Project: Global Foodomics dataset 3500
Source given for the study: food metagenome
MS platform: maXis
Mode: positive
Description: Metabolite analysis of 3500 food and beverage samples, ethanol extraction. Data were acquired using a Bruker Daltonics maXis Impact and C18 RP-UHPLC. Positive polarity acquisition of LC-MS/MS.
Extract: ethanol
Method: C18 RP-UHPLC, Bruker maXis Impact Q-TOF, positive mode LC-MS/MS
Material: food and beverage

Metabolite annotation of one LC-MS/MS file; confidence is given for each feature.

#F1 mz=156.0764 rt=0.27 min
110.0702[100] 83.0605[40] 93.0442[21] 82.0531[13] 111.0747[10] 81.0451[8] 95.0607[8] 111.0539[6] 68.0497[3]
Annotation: The precursor loses CH2O2 (formic acid (or H2O + CO)) to 110.0702, C2H5NO2 (glycine) to 81.0451. Characteristic ions: 110.0702 histidine immonium. Neutral formula C6H9N3O2 ([M+H]+); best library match histidine, SMILES NC(Cc1cnc[nH]1)C(=O)O.

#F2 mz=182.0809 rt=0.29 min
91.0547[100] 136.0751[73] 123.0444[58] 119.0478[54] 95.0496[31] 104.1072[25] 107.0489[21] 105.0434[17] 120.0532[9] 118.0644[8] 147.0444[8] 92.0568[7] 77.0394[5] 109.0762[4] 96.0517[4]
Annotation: Neutral losses: CH2O2 (formic acid (or H2O + CO)) to 136.0751. Characteristic ions: 136.0751 tyrosine immonium, 91.0547 benzyl/tropylium. Tyrosine, C9H11NO3, [M+H]+, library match (level 2). SMILES c1cc(O)ccc1CC(N)C(=O)O

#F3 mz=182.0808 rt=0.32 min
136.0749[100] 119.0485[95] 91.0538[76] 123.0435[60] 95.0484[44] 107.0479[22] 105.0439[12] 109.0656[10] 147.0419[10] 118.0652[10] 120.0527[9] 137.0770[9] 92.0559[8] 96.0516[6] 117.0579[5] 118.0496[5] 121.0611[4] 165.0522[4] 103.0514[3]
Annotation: The precursor loses CH2O2 (formic acid (or H2O + CO)) to 136.0749, C2H5NO2 (glycine) to 107.0479. Marker ions: 136.0749 tyrosine immonium, 107.0479 hydroxybenzyl, 91.0538 benzyl/tropylium. Neutral formula C9H11NO3 ([M+H]+); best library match Tyrosine, SMILES C(c1ccc(O)cc1)C(N)C(=O)O.

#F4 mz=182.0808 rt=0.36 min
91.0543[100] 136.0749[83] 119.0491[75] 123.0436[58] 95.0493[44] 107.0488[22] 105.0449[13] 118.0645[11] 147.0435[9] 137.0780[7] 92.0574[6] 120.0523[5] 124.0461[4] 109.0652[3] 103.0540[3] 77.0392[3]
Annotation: Assigned ions: 136.0749 C8H10NO+, 123.0436 C7H7O2+, 119.0491 C8H7O+, 107.0488 C7H7O+, 95.0493 C6H7O+, 91.0543 C7H7+. Neutral formula C9H11NO3 ([M+H]+); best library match Tyrosine, SMILES NC(Cc1ccc(O)cc1)C(=O)O.

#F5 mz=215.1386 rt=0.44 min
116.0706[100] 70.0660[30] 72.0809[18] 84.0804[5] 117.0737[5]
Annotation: Diagnostic: 72.0809 valine immonium. C10H18N2O3, seen as [M+H]+. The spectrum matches Valylproline, CC(C)C(N)C(=O)N1CCCC1C(=O)O (MSI level 2).

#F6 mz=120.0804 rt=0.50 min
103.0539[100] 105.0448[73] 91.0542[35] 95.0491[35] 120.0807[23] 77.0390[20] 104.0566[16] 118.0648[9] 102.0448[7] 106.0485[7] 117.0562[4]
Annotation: Main product ions: 103.0539 C8H7+, 91.0542 C7H7+, 77.0390 C6H5+. Composition C8H10N+; not identified further. Estimated probability 1.00.

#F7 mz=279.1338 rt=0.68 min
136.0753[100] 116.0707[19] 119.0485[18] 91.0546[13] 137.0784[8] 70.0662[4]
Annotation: Assigned ions: 136.0753 C8H10NO+, 119.0485 C8H7O+, 116.0707 C5H10NO2+, 91.0546 C7H7+. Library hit: tyrosyl-proline; C14H18N2O4; [M+H]+; C1CCN(C(=O)C(N)Cc2ccc(O)cc2)C1C(=O)O.

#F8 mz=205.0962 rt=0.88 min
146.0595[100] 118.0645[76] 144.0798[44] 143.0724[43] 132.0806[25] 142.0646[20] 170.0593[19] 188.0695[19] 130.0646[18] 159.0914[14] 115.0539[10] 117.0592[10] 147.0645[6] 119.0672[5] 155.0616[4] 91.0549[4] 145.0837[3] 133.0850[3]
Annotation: Main product ions: 146.0595 C9H8NO+, 144.0798 C10H10N+, 132.0806 C9H10N+, 118.0645 C8H8N+. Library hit: Tryptophan; C11H12N2O2; [M+H]+; NC(Cc1c[nH]c2ccccc12)C(=O)O.

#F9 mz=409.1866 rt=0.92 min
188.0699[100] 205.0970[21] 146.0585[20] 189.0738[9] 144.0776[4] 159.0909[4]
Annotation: Fragments: 205.0970 C11H13N2O2+, 188.0699 C11H10NO2+. Composition C22H25N4O4+; not identified further. Class: Indoles and derivatives. Estimated probability 0.99.
Ranked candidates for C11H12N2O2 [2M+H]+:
- Tryptophan, NC(Cc1c[nH]c2ccccc12)C(=O)O: 0.30
- something else: 0.70

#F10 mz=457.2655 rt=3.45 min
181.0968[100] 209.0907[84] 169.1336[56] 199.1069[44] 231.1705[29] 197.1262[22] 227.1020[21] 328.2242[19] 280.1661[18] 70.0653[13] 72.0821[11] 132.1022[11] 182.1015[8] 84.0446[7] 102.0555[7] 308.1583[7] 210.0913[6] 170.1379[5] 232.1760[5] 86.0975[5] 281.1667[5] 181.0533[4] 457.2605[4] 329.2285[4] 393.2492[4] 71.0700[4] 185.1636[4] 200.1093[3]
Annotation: Fragment formulas: 209.0907 C10H13N2O3+, 181.0968 C9H13N2O2+, 169.1336 C9H17N2O+. C21H37N4O7+; most likely C21H36N4O7 as [M+H]+. No structure assigned. Estimated probability 0.99.
Ranked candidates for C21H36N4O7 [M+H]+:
- CC(C)CC(NC(=O)C(NC(=O)C1CCCN1C(=O)C(N)CCC(=O)O)C(C)C)C(=O)O (in silico): 0.07
- CCC(C)C(NC(=O)C(NC(=O)C1CCCN1C(=O)C(N)CCC(=O)O)C(C)C)C(=O)O (in silico): 0.04
- something else: 0.89

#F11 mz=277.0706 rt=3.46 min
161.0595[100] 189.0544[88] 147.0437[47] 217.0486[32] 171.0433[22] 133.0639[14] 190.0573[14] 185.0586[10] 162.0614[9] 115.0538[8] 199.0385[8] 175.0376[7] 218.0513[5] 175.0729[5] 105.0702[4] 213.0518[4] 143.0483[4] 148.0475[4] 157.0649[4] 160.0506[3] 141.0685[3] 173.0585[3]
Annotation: Peaks explained: 217.0486 C12H9O4+, 189.0544 C11H9O3+, 171.0433 C11H7O2+, 161.0595 C10H9O2+, 147.0437 C9H7O2+, 133.0639 C9H9O+. C14H13O6+; most likely C14H12O6 as [M+H]+. No structure assigned. Estimated probability 0.93.

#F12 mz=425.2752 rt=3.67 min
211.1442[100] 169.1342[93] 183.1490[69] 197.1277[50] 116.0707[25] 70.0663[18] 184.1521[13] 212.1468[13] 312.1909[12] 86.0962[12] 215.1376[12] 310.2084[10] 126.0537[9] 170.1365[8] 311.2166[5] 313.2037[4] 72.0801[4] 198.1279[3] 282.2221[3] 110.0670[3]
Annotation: Main product ions: 211.1442 C11H19N2O2+, 183.1490 C10H19N2O+. C21H37N4O5+; most likely C21H36N4O5 as [M+H]+. No structure assigned. Estimated probability 1.00.
Ranked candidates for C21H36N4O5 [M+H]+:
- CC(C)CC(N)C(=O)N1CCCC1C(=O)NC(C(=O)N1CCCC1C(=O)O)C(C)C (in silico): 0.14
- CCC(C)C(N)C(=O)N1CCCC1C(=O)NC(C(=O)N1CCCC1C(=O)O)C(C)C (in silico): 0.04
- something else: 0.82
